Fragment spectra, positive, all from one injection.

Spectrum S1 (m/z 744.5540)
>30%: 184.0777 [C12H10NO+]
10-30%: 86.1032	125.0053	603.5337 [C39H71O4+]
<10%: 81.0770	83.0924	95.0918	604.5319 [C38H70NO4+]	185.0821	308.2951	146.9867	93.0761	79.0622	98.9908
Ion formula C41H79NO8P+; adduct and structure open. (p = 1.00). Observed at 481 s.

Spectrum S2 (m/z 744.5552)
>30%: 184.0776 [C12H10NO+]
10-30%: 86.1039	125.0066	603.5397 [C39H71O4+]
<10%: 95.0915	185.0793	83.0914	605.5604	121.1060	604.5388	81.0802	308.2957	93.0746	247.2422
Ion formula C41H79NO8P+; adduct and structure open. Class: Glycerophospholipids. (p = 0.98). Observed at 482 s.

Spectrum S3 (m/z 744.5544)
>30%: 184.0773 [C12H10NO+]
10-30%: 86.1031	125.0049
<10%: 603.5343 [C39H71O4+]	83.0938	95.0941	81.0765	185.0819	265.2576	604.5344	308.2941	605.5548	93.0776	606.5403
Ion formula C41H79NO8P+; adduct and structure open. Class: Glycerophospholipids. (p = 1.00). Observed at 484 s.

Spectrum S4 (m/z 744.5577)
>30%: 184.0778 [C12H10NO+]
10-30%: 86.1040	603.5398 [C39H71O4+]	125.0056
<10%: 604.5500	93.0771	83.0935	81.0774	95.0927	185.0785	109.1105	87.1063	135.1253	339.2920
Ion formula C41H79NO8P+; adduct and structure open. Class: Glycerophospholipids. (p = 0.91). Observed at 487 s.

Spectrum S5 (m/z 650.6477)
>30%: 264.2718 [C18H34N+]
10-30%: 236.2410	82.0733	250.2553 [C17H32N+]	265.2758	632.6317 [C42H82NO2+ (loss of H2O)]	282.2838
<10%: 79.0625	81.0782	109.1079	634.6475	252.2683 [C17H34N+]	93.0768	238.2591
Cer 18:1;O2/24:0, C42H83NO3, [M+H]+; ceramide by its class-specific fragments. Double-bond positions are not determined. Observed at 488 s.

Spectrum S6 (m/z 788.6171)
>30%: 184.0778 [C12H10NO+]
10-30%: 86.1039	125.0057
<10%: 185.0817	264.2742
Ion C44H87NO8P+, likely [M+H]+ of C44H86NO8P; structure open. (p = 0.95). Observed at 501 s.

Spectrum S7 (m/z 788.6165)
>30%: 184.0779 [C12H10NO+]
10-30%: 86.1036	125.0061
<10%: 185.0814
Ion C44H87NO8P+, likely [M+H]+ of C44H86NO8P; structure open. Class: Glycerophospholipids. (p = 0.94). Observed at 514 s.

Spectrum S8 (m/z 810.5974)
>30%: 184.0770 [C12H10NO+]	86.1037
10-30%: 146.9865	125.0063
<10%: 95.0921	81.0772	751.5214	810.5955 [C44H86NNaO8P+ precursor]	185.0805	627.5347	83.0927	625.5213	79.0634	121.1073
Ion formula C44H86NNaO8P+; adduct and structure open. Class: Glycerophospholipids. Another ion of the same compound would help confirm this. (p = 0.97). Observed at 517 s.

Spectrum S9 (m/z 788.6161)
>30%: 184.0775 [C12H10NO+]
10-30%: 86.1035	125.0055
<10%: 185.0805	104.1133
Ion C44H87NO8P+, likely [M+H]+ of C44H86NO8P; structure open. (p = 0.95). Observed at 523 s.

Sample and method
Organism or sample type: Mus musculus
Instrument: impact
Sample metadata: treatment: Leishmania major infection; time: 8 weeks post-infection; extract: organic (dichloromethane:methanol 3:1); material: ear tissue, lesion-adjacent edge or matched edge
Dataset: Leishmania major ear infection Apr 2017
